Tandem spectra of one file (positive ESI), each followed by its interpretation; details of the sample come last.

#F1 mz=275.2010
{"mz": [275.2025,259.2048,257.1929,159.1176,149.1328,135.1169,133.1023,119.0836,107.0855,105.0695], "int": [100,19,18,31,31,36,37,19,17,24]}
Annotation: The ion is C18H27O2+. RT 5.5 min.
Peak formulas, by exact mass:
- 105.0695 = C8H9+
- 107.0855 = C8H11+
- 119.0836 = C9H11+
- 133.1023 = C10H13+
- 135.1169 = C10H15+
- 149.1328 = C11H17+
- 159.1176 = C12H15+
- 275.2025 = C18H27O2+ precursor

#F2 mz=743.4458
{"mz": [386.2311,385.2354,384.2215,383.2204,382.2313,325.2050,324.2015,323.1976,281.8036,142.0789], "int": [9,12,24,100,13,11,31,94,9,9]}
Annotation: The ion is C44H64NaO8+. RT 6.8 min.

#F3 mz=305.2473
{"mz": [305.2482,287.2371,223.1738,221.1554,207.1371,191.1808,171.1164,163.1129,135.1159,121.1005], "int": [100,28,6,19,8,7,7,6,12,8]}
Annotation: The ion is C20H33O2+. RT 8.3 min.
Peak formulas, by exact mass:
- 121.1005 = C9H13+
- 135.1159 = C10H15+
- 163.1129 = C11H15O+
- 191.1808 = C14H23+
- 207.1371 = C13H19O2+ (C7H14 lost)
- 221.1554 = C14H21O2+ (C6H12 lost)
- 287.2371 = C20H31O+ (H2O lost)
- 305.2482 = C20H33O2+ precursor

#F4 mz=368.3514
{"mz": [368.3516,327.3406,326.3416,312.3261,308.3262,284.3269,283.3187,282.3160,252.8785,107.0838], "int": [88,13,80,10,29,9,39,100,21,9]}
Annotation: The ion is C23H46NO2+. RT 11.3 min.
Peak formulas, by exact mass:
- 107.0838 = C8H11+
- 282.3160 = C19H40N+ (C4H6O2 lost)
- 312.3261 = C20H42NO+ (C3H4O lost)
- 326.3416 = C21H44NO+ (C2H2O lost)
- 368.3516 = C23H46NO2+ precursor

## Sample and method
Organism or sample type: Cyanobacteria
Instrument: maXis
Preparation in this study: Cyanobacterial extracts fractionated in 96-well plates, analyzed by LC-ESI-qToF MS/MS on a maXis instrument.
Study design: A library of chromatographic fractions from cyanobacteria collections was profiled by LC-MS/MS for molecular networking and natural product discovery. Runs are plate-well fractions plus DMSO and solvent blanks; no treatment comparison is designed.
Method: LC-ESI-qToF MS/MS, maXis
Title: Cyanobacteria
Repository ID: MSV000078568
